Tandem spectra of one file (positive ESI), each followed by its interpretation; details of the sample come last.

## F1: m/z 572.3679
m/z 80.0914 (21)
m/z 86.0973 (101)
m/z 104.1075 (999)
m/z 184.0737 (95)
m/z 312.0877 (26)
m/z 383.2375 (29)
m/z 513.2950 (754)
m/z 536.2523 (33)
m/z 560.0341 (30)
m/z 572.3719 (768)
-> Likely formula C28H56NO7P ([M+Na]+, ion C28H56NNaO7P+). Likely class: Glycerophospholipids. Confidence 0.95. Observed at 12.7 min.
Assigned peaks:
86.0973: C5H12N+
104.1075: C5H14NO+
513.2950: C25H47NaO7P+ (C3H9N lost)
572.3719: C28H56NNaO7P+ (precursor)

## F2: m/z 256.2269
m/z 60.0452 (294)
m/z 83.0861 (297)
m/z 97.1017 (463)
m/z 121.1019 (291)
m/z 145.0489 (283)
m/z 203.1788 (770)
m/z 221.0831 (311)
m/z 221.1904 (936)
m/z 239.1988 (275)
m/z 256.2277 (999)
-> Ion formula C15H30NO2+; adduct and structure open. Confidence 0.99. Observed at 13.2 min.
Assigned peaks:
83.0861: C6H11+ (C9H19NO2 lost)
97.1017: C7H13+ (C8H17NO2 lost)
121.1019: C9H13+ (C6H17NO2 lost)
203.1788: C15H23+ (2 H2O + NH3 lost)
221.1904: C15H25O+ (H2O + NH3 lost)
256.2277: C15H30NO2+ (precursor)

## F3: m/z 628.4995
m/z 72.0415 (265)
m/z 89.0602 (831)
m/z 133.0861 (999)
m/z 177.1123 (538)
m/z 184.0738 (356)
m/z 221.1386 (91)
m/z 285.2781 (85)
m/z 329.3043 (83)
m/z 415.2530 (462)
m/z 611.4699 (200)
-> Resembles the [M+NH4]+ spectrum of Polidocanol (CCCCCCCCCCCCOCCOCCOCCOCCOCCOCCOCCOCCOCCO, m/z 600.4681); the precursor differs by +C2H4. That gives C32H66O10 ([M+NH4]+). The link is tentative. Observed at 12.1 min.
Assigned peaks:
89.0602: C4H9O2+
133.0861: C6H13O3+
177.1123: C8H17O4+
221.1386: C10H21O5+
285.2781: C18H37O2+
329.3043: C20H41O3+
415.2530: C18H39O10+

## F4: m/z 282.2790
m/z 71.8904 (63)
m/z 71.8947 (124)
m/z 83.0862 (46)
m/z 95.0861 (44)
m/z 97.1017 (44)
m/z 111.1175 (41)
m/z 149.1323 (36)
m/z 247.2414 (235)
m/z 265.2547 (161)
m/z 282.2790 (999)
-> Ion formula C18H36NO+; adduct and structure open. Confidence 1.00. Observed at 13.0 min.
Assigned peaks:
83.0862: C6H11+ (C12H25NO lost)
95.0861: C7H11+ (C11H25NO lost)
97.1017: C7H13+ (C11H23NO lost)
111.1175: C8H15+ (C10H21NO lost)
149.1323: C11H17+ (C7H19NO lost)
247.2414: C18H31+ (H2O + NH3 lost)
282.2790: C18H36NO+ (precursor)

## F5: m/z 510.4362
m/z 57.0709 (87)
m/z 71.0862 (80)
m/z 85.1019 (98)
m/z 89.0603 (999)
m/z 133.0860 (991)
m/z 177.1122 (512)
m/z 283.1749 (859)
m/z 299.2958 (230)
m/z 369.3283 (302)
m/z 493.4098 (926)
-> Likely formula C27H56O7 ([M+NH4]+, ion C27H60NO7+). Likely class: Organooxygen compounds. Confidence 0.95. Observed at 13.0 min.
Structure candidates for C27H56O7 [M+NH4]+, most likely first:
0.50 CCCCCCCCCCCCCCCOCCOCCOCCOCCOCCOCCO
0.50 other
Assigned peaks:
71.0862: C5H11+
85.1019: C6H13+
283.1749: C12H27O7+
493.4098: C27H57O7+ (NH3 lost)

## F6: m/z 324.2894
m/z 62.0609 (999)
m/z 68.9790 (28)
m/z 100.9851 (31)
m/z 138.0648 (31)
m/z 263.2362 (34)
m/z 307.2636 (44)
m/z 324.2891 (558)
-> N-acylethanolamine; NAE 18:2; C20H37NO2; [M+H]+. Double-bond position and branching are not determined. Observed at 11.6 min.
Assigned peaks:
62.0609: C2H8NO+
307.2636: C20H35O2+ (NH3 lost)
324.2891: C20H38NO2+ (precursor)

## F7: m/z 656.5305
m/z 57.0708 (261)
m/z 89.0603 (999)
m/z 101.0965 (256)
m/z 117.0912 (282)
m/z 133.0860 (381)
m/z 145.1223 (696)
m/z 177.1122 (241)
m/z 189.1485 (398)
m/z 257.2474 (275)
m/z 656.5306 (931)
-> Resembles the [M+NH4]+ spectrum of Polidocanol (CCCCCCCCCCCCOCCOCCOCCOCCOCCOCCOCCOCCOCCO, m/z 600.4681); the precursor differs by +C4H8. Likely C34H70O10, observed as [M+NH4]+. Probably C4H8 more (longer chain); the site is not known. The scaffold is a hypothesis. Observed at 12.5 min.
Assigned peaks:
57.0708: C4H9+
101.0965: C6H13O+
117.0912: C6H13O2+
145.1223: C8H17O2+
189.1485: C10H21O3+
257.2474: C16H33O2+
656.5306: C34H74NO10+ (precursor)

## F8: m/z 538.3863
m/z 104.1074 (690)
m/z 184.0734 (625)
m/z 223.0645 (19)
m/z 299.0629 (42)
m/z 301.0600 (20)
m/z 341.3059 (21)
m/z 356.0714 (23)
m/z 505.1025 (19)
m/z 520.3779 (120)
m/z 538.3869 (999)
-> [M+H]+ of LPC 19:0, C27H56NO7P (rule-based lipid annotation). Observed at 13.3 min.
Assigned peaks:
104.1074: C5H14NO+
520.3779: C27H55NO6P+ (H2O lost)
538.3869: C27H57NO7P+ (precursor)

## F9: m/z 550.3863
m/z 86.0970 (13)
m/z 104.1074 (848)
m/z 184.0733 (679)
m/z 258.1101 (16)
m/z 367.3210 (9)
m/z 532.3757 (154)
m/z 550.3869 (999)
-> [M+H]+ of LPC 20:1, C28H56NO7P (rule-based lipid annotation). Observed at 12.8 min.
Assigned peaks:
104.1074: C5H14NO+
532.3757: C28H55NO6P+ (H2O lost)
550.3869: C28H57NO7P+ (precursor)

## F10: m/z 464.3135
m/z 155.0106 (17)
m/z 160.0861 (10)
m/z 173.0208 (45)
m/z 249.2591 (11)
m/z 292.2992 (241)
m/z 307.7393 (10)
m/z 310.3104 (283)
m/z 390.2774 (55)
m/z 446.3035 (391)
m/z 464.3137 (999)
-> [M+H]+ of LPE O-18:2, C23H46NO6P. Confidence 0.95. Observed at 12.2 min.
Assigned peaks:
155.0106: C3H8O5P+
173.0208: C3H10O6P+
292.2992: C20H38N+ (C3H9O6P lost)
310.3104: C20H40NO+ (C3H7O5P lost)
390.2774: C20H41NO4P+ (C3H6O2 lost)
446.3035: C23H45NO5P+ (H2O lost)
464.3137: C23H47NO6P+ (precursor)

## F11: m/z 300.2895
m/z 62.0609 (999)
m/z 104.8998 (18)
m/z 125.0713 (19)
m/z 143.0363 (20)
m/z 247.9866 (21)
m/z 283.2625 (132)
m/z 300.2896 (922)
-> N-acylethanolamine; NAE 16:0; C18H37NO2; [M+H]+. Observed at 12.4 min.
Assigned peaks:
62.0609: C2H8NO+
283.2625: C18H35O2+ (NH3 lost)
300.2896: C18H38NO2+ (precursor)

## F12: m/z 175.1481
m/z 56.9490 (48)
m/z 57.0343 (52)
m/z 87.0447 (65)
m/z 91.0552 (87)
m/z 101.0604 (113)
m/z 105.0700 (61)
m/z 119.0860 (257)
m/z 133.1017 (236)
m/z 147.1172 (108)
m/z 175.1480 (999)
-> Ion formula C13H19+; adduct and structure open. Possibly formed in the source. Confidence 1.00. Observed at 13.2 min.
Assigned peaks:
91.0552: C7H7+ (C6H12 lost)
105.0700: C8H9+ (C5H10 lost)
119.0860: C9H11+ (C4H8 lost)
133.1017: C10H13+ (C3H6 lost)
147.1172: C11H15+ (C2H4 lost)
175.1480: C13H19+ (precursor)

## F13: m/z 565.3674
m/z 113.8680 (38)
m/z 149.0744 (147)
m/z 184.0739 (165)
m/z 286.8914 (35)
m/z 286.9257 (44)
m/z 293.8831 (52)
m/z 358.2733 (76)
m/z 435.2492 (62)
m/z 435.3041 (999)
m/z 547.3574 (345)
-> Likely formula C31H52N2O5S ([M+H]+, ion C31H53N2O5S+). Likely class: Fatty Acyls. Confidence 0.93. Observed at 12.4 min.
Assigned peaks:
149.0744: C5H13N2OS+
358.2733: C23H36NO2+
435.3041: C25H43N2O2S+ (C6H10O3 lost)
547.3574: C31H51N2O4S+ (H2O lost)

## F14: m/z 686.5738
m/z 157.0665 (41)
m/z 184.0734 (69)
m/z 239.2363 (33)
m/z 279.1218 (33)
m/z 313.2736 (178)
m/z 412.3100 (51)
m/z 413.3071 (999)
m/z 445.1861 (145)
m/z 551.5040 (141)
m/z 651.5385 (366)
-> DG 16:0_24:6, C43H72O5, [M+NH4]+; diacylglycerol by its class-specific fragments. Chain lengths come from the fragments; sn-positions and double-bond positions are open. Observed at 13.0 min.
Assigned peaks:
313.2736: C19H37O3+
551.5040: C35H67O4+ (C8H9NO lost)

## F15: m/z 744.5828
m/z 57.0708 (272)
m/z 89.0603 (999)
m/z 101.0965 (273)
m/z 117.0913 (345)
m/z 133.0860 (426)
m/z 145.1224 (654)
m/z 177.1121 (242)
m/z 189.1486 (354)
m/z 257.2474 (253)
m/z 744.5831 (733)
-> Likely formula C38H78O12 ([M+NH4]+, ion C38H82NO12+). Likely class: Organooxygen compounds. Confidence 0.90. Observed at 12.2 min.
Structure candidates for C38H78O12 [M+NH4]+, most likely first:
0.50 CCCCCCCCCCCCOCCOCCOCCOCCOCCOCCOCCOCCOCCOCCOCCOCCCC
0.04 CCCCCCCCCCCCCCCCOCCOCCOCCOCCOCCOCCOCCOCCOCCOCCOCCO
0.46 other
Assigned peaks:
57.0708: C4H9+
89.0603: C4H9O2+
101.0965: C6H13O+
117.0913: C6H13O2+
133.0860: C6H13O3+
145.1224: C8H17O2+
177.1121: C8H17O4+
189.1486: C10H21O3+
257.2474: C16H33O2+
744.5831: C38H82NO12+ (precursor)

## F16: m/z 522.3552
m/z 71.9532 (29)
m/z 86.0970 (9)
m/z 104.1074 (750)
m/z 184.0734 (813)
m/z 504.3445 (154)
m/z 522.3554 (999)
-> lysophosphatidylcholine; LPC 18:1; C26H52NO7P; [M+H]+. Observed at 11.6 min.
Assigned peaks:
104.1074: C5H14NO+
504.3445: C26H51NO6P+ (H2O lost)
522.3554: C26H53NO7P+ (precursor)

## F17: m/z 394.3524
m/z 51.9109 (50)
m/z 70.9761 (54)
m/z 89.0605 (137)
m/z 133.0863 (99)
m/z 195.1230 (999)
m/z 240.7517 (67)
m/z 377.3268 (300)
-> Likely formula C21H44O5 ([M+NH4]+, ion C21H48NO5+). Likely class: Organooxygen compounds. Confidence 0.93. Observed at 12.0 min.
Structure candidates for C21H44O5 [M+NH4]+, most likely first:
0.13 2-[2-[2-(2-tridecoxyethoxy)ethoxy]ethoxy]ethanol, CCCCCCCCCCCCCOCCOCCOCCOCCO
0.03 2-[2-[2-[2-(11-methyldodecoxy)ethoxy]ethoxy]ethoxy]ethanol, CC(C)CCCCCCCCCCOCCOCCOCCOCCO
0.84 other
Assigned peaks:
195.1230: C8H19O5+ (C13H29N lost)
377.3268: C21H45O5+ (NH3 lost)

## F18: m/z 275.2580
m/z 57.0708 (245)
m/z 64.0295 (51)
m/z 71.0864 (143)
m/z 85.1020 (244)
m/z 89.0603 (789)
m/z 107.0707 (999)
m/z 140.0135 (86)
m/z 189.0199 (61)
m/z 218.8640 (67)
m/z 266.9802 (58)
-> Ion formula C16H35O3+; adduct and structure open. This ion alone may not settle the call. Confidence 0.97. Observed at 11.6 min.
Assigned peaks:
57.0708: C4H9+
71.0864: C5H11+
85.1020: C6H13+ (C10H22O3 lost)
107.0707: C4H11O3+ (C12H24 lost)

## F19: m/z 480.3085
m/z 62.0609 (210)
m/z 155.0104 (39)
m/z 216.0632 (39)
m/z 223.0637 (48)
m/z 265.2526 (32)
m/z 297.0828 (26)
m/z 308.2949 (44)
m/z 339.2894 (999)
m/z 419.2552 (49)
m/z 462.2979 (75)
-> Level 3: LPE 18:1 | C23H46NO7P | [M+H]+. Observed at 11.6 min.
Assigned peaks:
62.0609: C2H8NO+
308.2949: C20H38NO+ (C3H9O6P lost)
339.2894: C21H39O3+ (C2H8NO4P lost)
419.2552: C21H40O6P+ (C2H7NO lost)
462.2979: C23H45NO6P+ (H2O lost)

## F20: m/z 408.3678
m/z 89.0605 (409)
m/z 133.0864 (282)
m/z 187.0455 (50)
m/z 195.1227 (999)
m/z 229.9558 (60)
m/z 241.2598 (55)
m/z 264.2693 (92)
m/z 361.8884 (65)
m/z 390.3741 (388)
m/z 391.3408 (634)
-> Likely formula C22H46O5 ([M+NH4]+, ion C22H50NO5+). Likely class: Organooxygen compounds. Confidence 0.94. Observed at 12.6 min.
Structure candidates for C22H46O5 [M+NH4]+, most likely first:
0.50 2-[2-[2-(2-tetradecoxyethoxy)ethoxy]ethoxy]ethanol, CCCCCCCCCCCCCCOCCOCCOCCOCCO
0.50 other
Assigned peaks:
195.1227: C8H19O5+
391.3408: C22H47O5+ (NH3 lost)

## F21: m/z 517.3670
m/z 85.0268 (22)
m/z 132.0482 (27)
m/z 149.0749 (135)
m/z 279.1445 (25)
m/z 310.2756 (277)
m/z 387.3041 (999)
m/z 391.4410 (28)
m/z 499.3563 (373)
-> Likely formula C27H52N2O5S ([M+H]+, ion C27H53N2O5S+). Likely class: Fatty Acyls. Confidence 0.95. Observed at 13.5 min.
Structure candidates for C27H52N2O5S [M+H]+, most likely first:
0.17 CCCCCCCCCCCCCCCC(=O)SCCNC(=O)CCNC(=O)C(O)C(C)(C)CO (in silico)
0.83 other
Assigned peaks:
149.0749: C5H13N2OS+
387.3041: C21H43N2O2S+ (C6H10O3 lost)
499.3563: C27H51N2O4S+ (H2O lost)

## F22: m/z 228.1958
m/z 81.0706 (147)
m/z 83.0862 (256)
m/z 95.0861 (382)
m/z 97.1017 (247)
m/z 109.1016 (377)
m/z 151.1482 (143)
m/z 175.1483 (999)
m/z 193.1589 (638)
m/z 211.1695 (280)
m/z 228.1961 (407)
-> Ion formula C13H26NO2+; adduct and structure open. Likely class: Fatty Acyls. Confidence 1.00. Observed at 13.2 min.
Assigned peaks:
81.0706: C6H9+ (C7H17NO2 lost)
83.0862: C6H11+ (C7H15NO2 lost)
95.0861: C7H11+ (C6H15NO2 lost)
97.1017: C7H13+ (C6H13NO2 lost)
109.1016: C8H13+ (C5H13NO2 lost)
151.1482: C11H19+ (C2H7NO2 lost)
175.1483: C13H19+ (2 H2O + NH3 lost)
193.1589: C13H21O+ (H2O + NH3 lost)
211.1695: C13H23O2+ (NH3 lost)
228.1961: C13H26NO2+ (precursor)

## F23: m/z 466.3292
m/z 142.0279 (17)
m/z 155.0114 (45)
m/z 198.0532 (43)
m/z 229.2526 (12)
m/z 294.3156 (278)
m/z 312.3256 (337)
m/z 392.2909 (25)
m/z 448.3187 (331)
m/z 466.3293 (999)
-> Likely formula C23H48NO6P ([M+H]+, ion C23H49NO6P+). Likely class: Glycerophospholipids. Confidence 0.97. Observed at 13.4 min.
Assigned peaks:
198.0532: C5H13NO5P+
294.3156: C20H40N+ (C3H9O6P lost)
312.3256: C20H42NO+ (C3H7O5P lost)
392.2909: C20H43NO4P+ (C3H6O2 lost)
448.3187: C23H47NO5P+ (H2O lost)
466.3293: C23H49NO6P+ (precursor)

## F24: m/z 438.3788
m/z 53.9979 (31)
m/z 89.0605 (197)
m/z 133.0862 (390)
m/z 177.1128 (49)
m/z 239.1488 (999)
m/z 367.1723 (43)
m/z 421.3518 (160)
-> Likely formula C23H48O6 ([M+NH4]+, ion C23H52NO6+). Likely class: Organooxygen compounds. Confidence 0.97. Observed at 11.8 min.
Structure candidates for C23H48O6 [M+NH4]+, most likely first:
0.16 2-[2-[2-[2-(2-tridecoxyethoxy)ethoxy]ethoxy]ethoxy]ethanol, CCCCCCCCCCCCCOCCOCCOCCOCCOCCO
0.08 CCCCCCCCCCCC(C)OCCOCCOCCOCCOCCO (in silico)
0.03 CC(C)CC(C)CCCC(C)CCOCCOCCOCCOCCOCCO
0.73 other
Assigned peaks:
239.1488: C10H23O6+ (C13H29N lost)
421.3518: C23H49O6+ (NH3 lost)

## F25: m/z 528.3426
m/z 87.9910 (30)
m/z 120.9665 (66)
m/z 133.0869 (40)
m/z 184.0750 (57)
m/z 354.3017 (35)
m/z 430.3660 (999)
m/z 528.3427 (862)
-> [M+Na]+ of CerP 26:1;O2, C26H52NO6P. Confidence 0.96. Observed at 12.3 min.
Assigned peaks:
430.3660: C26H49NNaO2+ (H3PO4 lost)
528.3427: C26H52NNaO6P+ (precursor)

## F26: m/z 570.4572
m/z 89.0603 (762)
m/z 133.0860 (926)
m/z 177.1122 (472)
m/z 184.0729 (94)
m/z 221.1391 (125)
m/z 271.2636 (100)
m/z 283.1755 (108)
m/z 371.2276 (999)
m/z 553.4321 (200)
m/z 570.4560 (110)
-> Likely formula C29H60O9 ([M+NH4]+, ion C29H64NO9+). Confidence 0.93. Observed at 11.5 min.
Structure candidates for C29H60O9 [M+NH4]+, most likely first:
0.23 CCCCCCCCCCCC(C)OCCOCCOCCOCCOCCOCCOCCOCCO
0.06 CCCCCCCCCCCCCOCCOCCOCCOCCOCCOCCOCCOCCO
0.03 CCCCCCC(CCCCCC)OCCOCCOCCOCCOCCOCCOCCOCCO (in silico)
0.68 other
Assigned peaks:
89.0603: C4H9O2+
133.0860: C6H13O3+
177.1122: C8H17O4+
221.1391: C10H21O5+
271.2636: C17H35O2+
283.1755: C12H27O7+
371.2276: C16H35O9+ (C13H29N lost)
553.4321: C29H61O9+ (NH3 lost)
570.4560: C29H64NO9+ (precursor)

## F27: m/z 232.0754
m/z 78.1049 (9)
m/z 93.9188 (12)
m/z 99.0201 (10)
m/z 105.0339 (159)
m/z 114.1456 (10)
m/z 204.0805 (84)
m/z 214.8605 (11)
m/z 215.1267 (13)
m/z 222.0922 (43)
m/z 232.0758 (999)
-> Ion formula C16H10NO+; adduct and structure open. This ion alone may not settle the call. Confidence 0.94. Observed at 11.5 min.
Assigned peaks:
105.0339: C7H5O+ (C9H5N lost)
204.0805: C15H10N+ (CO lost)
232.0758: C16H10NO+ (precursor)

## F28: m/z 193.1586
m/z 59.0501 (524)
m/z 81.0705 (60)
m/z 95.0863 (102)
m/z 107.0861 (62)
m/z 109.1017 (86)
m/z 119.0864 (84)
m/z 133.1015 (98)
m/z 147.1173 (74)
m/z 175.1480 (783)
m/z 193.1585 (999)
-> Ion formula C13H21O+; adduct and structure open. Possibly formed in the source. Confidence 0.99. Observed at 13.2 min.
Assigned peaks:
59.0501: C3H7O+ (C10H14 lost)
81.0705: C6H9+ (C7H12O lost)
95.0863: C7H11+ (C6H10O lost)
107.0861: C8H11+ (C5H10O lost)
109.1017: C8H13+ (C5H8O lost)
119.0864: C9H11+ (C4H10O lost)
133.1015: C10H13+ (C3H8O lost)
147.1173: C11H15+ (C2H6O lost)
175.1480: C13H19+ (H2O lost)
193.1585: C13H21O+ (precursor)

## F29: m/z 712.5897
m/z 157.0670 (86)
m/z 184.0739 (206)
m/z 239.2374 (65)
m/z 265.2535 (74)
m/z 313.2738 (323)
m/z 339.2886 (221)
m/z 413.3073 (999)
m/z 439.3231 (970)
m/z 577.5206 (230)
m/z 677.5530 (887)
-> Head-group and chain ions give diacylglycerol: DG 18:1_24:6, C45H74O5, [M+NH4]+. Observed at 13.0 min.
Assigned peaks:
239.2374: C16H31O+
265.2535: C18H33O+
313.2738: C19H37O3+
339.2886: C21H39O3+
577.5206: C37H69O4+ (C8H9NO lost)
677.5530: C45H73O4+ (H2O + NH3 lost)

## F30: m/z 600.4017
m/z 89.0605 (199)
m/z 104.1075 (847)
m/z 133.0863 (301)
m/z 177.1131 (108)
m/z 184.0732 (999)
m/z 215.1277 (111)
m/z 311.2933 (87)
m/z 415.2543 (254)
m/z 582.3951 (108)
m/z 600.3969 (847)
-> lysophosphatidylcholine; LPC 24:4; C32H58NO7P; [M+H]+. Double-bond position and branching are not determined. Observed at 12.5 min.
Assigned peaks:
104.1075: C5H14NO+
215.1277: C11H19O4+
311.2933: C20H39O2+
600.3969: C32H59NO7P+ (precursor)

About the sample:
Source: Mus musculus
Acquired on: Q Exactive
Study design: LC-MS/MS data from mouse whole brain lipid extracts and lipid standard mixes were acquired to support FDR-controlled metabolite annotation for imaging mass spectrometry. The runs differ mainly in collision energy and sample type (brain extract vs standard mix).
Extract: chloroform lipid extract, 3x diluted
Genotype: wild type
Material: whole brain
Dataset: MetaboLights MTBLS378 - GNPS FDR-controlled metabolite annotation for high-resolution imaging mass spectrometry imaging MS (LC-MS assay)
Keywords: GNPS Metabolomics MetaboLights
Repository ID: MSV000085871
